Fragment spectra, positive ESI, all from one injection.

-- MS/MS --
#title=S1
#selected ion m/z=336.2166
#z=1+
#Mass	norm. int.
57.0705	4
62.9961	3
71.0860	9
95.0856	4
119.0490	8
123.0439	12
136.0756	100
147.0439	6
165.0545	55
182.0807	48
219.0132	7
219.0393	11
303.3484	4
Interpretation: C19H29NO4, seen as [M+H]+. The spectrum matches C10:0 N-Acyl Tyrosine, CCCCCCCCCC(=O)NC(Cc1ccc(O)cc1)C(=O)O (MSI level 2). (Organic acids and derivatives / Carboxylic acids and derivatives). Eluted at 282 s.
Peak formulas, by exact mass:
57.0705 = C4H9+ from *CCCC
71.0860 = C5H11+ from *CCCCC
95.0856 = C7H11+
119.0490 = C8H7O+
123.0439 = C7H7O2+
136.0756 = C8H10NO+ tyrosine immonium
147.0439 = C9H7O2+
165.0545 = C9H9O3+ from *C(Cc1ccc(O)cc1)C(=O)O
182.0807 = C9H12NO3+ from *NC(Cc1ccc(O)cc1)C(=O)O

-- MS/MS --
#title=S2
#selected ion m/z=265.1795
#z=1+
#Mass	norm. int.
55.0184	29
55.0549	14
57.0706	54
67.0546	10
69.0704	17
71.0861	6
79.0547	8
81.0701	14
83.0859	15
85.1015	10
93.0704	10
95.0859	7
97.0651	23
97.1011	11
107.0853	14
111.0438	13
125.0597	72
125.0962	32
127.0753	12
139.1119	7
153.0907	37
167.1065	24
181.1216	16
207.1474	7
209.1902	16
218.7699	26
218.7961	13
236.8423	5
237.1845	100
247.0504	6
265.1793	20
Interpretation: The ion is C16H25O3+. Confidence 1.00. Eluted at 286 s.
Peak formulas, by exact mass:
55.0184 = C3H3O+
55.0549 = C4H7+
57.0706 = C4H9+
67.0546 = C5H7+
69.0704 = C5H9+
71.0861 = C5H11+
79.0547 = C6H7+
81.0701 = C6H9+
83.0859 = C6H11+
85.1015 = C6H13+
93.0704 = C7H9+
95.0859 = C7H11+
97.0651 = C6H9O+
97.1011 = C7H13+
107.0853 = C8H11+
111.0438 = C6H7O2+
125.0597 = C7H9O2+
125.0962 = C8H13O+
127.0753 = C7H11O2+
139.1119 = C9H15O+
153.0907 = C9H13O2+
167.1065 = C10H15O2+ loss of C6H10O
181.1216 = C11H17O2+ loss of C5H8O
209.1902 = C14H25O+ loss of C2O2
237.1845 = C15H25O2+ loss of CO
265.1793 = precursor

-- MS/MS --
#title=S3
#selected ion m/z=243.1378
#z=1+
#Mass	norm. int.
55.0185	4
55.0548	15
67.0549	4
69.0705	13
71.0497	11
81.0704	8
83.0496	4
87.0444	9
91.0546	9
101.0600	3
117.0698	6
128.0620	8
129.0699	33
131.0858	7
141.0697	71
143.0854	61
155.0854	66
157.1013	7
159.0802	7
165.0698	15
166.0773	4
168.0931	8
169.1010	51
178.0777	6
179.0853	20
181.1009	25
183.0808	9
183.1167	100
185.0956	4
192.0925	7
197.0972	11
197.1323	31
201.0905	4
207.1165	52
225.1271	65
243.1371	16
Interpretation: The ion is C16H19O2+. Confidence 1.00. Eluted at 285 s.
Peak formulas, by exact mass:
55.0548 = C4H7+
67.0549 = C5H7+
69.0705 = C5H9+
71.0497 = C4H7O+
81.0704 = C6H9+
83.0496 = C5H7O+
87.0444 = C4H7O2+
91.0546 = C7H7+
117.0698 = C9H9+
129.0699 = C10H9+
131.0858 = C10H11+
141.0697 = C11H9+
143.0854 = C11H11+
155.0854 = C12H11+ loss of C4H8O2
157.1013 = C12H13+ loss of C4H6O2
159.0802 = C11H11O+ loss of C5H8O
165.0698 = C13H9+ loss of C3H10O2
169.1010 = C13H13+ loss of C3H6O2
179.0853 = C14H11+ loss of C2H8O2
181.1009 = C14H13+ loss of C2H6O2
183.0808 = C13H11O+ loss of C3H8O
183.1167 = C14H15+ loss of C2H4O2
185.0956 = C13H13O+ loss of C3H6O
197.0972 = C14H13O+ loss of C2H6O
197.1323 = C15H17+ loss of CH2O2
207.1165 = C16H15+ loss of 2 H2O
225.1271 = C16H17O+ loss of H2O
243.1371 = precursor
Ranked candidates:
6-[2-[(E)-3-hydroxybut-1-enyl]phenyl]hex-5-enoic acid, CC(O)C=Cc1ccccc1C=CCCCC(=O)O as [M+H-H2O]+: 22%
O=C1CCC2(O1)C1CCC2Cc2ccccc2C1 as [M+H]+: 4%
O=C(O)CCC1(O)C2CCC1Cc1ccccc1C2 as [M+H-H2O]+: 3%
something else: 71%

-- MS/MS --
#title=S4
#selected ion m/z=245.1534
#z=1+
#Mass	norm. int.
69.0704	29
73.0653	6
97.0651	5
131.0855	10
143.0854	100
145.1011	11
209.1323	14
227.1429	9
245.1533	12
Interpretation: The ion is C16H21O2+. Confidence 1.00. Eluted at 291 s.
Peak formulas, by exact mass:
69.0704 = C5H9+
73.0653 = C4H9O+
97.0651 = C6H9O+
131.0855 = C10H11+
143.0854 = C11H11+
145.1011 = C11H13+
209.1323 = C16H17+ loss of 2 H2O
227.1429 = C16H19O+ loss of H2O
245.1533 = precursor

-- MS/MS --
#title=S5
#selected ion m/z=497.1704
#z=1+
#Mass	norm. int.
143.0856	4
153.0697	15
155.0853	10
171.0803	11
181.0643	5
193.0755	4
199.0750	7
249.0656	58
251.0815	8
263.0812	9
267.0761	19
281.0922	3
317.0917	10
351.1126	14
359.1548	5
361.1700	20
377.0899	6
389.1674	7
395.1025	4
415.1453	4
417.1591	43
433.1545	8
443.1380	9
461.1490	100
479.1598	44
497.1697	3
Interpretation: Tentative composition C29H25N2O6+. Confidence 0.76. Eluted at 290 s.
Peak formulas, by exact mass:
153.0697 = C12H9+
155.0853 = C12H11+
171.0803 = C12H11O+
181.0643 = C13H9O+
199.0750 = C13H11O2+
249.0656 = C15H9N2O2+
251.0815 = C15H11N2O2+
263.0812 = C16H11N2O2+
267.0761 = C15H11N2O3+
317.0917 = C19H13N2O3+
351.1126 = C23H15N2O2+
359.1548 = C26H19N2+
361.1700 = C26H21N2+
417.1591 = C28H21N2O2+ loss of CH4O4
433.1545 = C28H21N2O3+ loss of CH2O2 + H2O
461.1490 = C29H21N2O4+ loss of 2 H2O
479.1598 = C29H23N2O5+ loss of H2O
497.1697 = precursor

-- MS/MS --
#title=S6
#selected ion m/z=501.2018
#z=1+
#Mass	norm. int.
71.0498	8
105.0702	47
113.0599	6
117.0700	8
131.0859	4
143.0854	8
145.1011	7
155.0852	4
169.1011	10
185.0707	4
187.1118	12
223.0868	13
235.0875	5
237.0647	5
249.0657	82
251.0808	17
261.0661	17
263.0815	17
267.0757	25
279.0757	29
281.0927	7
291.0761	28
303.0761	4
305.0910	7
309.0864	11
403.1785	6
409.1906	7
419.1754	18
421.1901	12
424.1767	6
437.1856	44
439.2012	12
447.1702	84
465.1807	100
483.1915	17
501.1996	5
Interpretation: The ion is C29H29N2O6+. Confidence 0.93. Eluted at 290 s.
Peak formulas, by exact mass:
71.0498 = C4H7O+
105.0702 = C8H9+
113.0599 = C6H9O2+
117.0700 = C9H9+
131.0859 = C10H11+
143.0854 = C11H11+
145.1011 = C11H13+
155.0852 = C12H11+
169.1011 = C13H13+
185.0707 = C11H9N2O+
187.1118 = C13H15O+
223.0868 = C14H11N2O+
235.0875 = C15H11N2O+
249.0657 = C15H9N2O2+
251.0808 = C15H11N2O2+
261.0661 = C16H9N2O2+
263.0815 = C16H11N2O2+
281.0927 = C16H13N2O3+
291.0761 = C17H11N2O3+
303.0761 = C18H11N2O3+
309.0864 = C17H13N2O4+
409.1906 = C27H25N2O2+ loss of C2H4O4
419.1754 = C28H23N2O2+ loss of CH6O4
421.1901 = C25H27NO5+•
424.1767 = C24H26NO6+ loss of C5H3N
437.1856 = C28H25N2O3+ loss of CH2O2 + H2O
439.2012 = C28H27N2O3+ loss of CH2O3
447.1702 = C29H23N2O3+ loss of 3 H2O
465.1807 = C29H25N2O4+ loss of 2 H2O
483.1915 = C29H27N2O5+ loss of H2O
501.1996 = precursor

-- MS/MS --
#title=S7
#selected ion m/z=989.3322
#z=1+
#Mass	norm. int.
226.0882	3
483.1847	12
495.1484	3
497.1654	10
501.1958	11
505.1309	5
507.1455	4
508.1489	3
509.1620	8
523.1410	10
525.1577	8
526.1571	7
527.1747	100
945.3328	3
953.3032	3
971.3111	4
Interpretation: Unassigned. Eluted at 281 s.

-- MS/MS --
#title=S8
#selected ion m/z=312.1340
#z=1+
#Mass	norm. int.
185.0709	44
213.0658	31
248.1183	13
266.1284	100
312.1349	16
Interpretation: C17H18N3O3+; most likely C17H17N3O3 as [M+H]+. No structure assigned. Confidence 1.00. Eluted at 280 s.
Peak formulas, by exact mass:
185.0709 = C11H9N2O+
213.0658 = C12H9N2O2+ loss of C5H9NO
248.1183 = C16H14N3+ loss of CH2O2 + H2O
266.1284 = C16H16N3O+ loss of CH2O2
312.1349 = precursor
Ranked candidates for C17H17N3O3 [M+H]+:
CC(C)C(NC(=O)c1cc2c(cn1)[nH]c1ccccc12)C(=O)O: 31%
CC(C)C(NC(=O)c1nccc2c1[nH]c1ccccc12)C(=O)O (in silico): 9%
something else: 60%

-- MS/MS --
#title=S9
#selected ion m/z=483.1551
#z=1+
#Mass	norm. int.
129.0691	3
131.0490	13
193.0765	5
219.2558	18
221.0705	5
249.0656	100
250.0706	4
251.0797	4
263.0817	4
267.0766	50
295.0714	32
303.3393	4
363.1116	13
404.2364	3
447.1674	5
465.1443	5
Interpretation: Ion C18H21F2N8O6+; neutral C18H20F2N8O6, RDBE 12; structure open. Eluted at 282 s.
Peak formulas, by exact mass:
131.0490 = C9H7O+
465.1443 = C18H19F2N8O5+ loss of H2O

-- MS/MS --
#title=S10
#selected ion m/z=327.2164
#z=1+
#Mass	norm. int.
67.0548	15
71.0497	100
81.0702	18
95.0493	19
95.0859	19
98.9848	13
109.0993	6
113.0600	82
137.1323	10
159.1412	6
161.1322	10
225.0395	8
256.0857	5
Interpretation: The ion is C18H31O5+. Confidence 0.94. Eluted at 285 s.
Peak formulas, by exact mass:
67.0548 = C5H7+
71.0497 = C4H7O+
81.0702 = C6H9+
95.0493 = C6H7O+
95.0859 = C7H11+
113.0600 = C6H9O2+
137.1323 = C10H17+
161.1322 = C12H17+

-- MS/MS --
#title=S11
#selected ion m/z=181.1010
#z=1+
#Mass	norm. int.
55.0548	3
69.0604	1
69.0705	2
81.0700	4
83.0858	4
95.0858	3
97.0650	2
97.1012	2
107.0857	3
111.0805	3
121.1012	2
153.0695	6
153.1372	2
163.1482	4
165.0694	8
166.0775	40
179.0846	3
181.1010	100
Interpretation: The ion is C14H13+. Confidence 0.99. Eluted at 288 s.
Peak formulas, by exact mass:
55.0548 = C4H7+
81.0700 = C6H9+
153.0695 = C12H9+ loss of C2H4
165.0694 = C13H9+ loss of CH4
166.0775 = C13H10+•
181.1010 = precursor

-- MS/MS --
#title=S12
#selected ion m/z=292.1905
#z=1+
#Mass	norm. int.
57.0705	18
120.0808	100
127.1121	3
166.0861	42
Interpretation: [M+H]+ of Phe-C8:0 (C17H25NO3); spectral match. C(CCC)CCCC(=O)NC(Cc1ccccc1)C(=O)O. Eluted at 284 s.
Peak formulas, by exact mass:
57.0705 = C4H9+ from *CCCC
120.0808 = C8H10N+ phenylalanine immonium
127.1121 = C8H15O+ from *C(=O)CCCCCCC
166.0861 = C9H12NO2+ from *NC(Cc1ccccc1)C(=O)O

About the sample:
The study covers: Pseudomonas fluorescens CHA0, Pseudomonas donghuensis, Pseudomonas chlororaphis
Acquired on: Q Exactive HF
Preparation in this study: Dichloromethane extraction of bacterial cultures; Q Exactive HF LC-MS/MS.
Extract: dichloromethane
Title: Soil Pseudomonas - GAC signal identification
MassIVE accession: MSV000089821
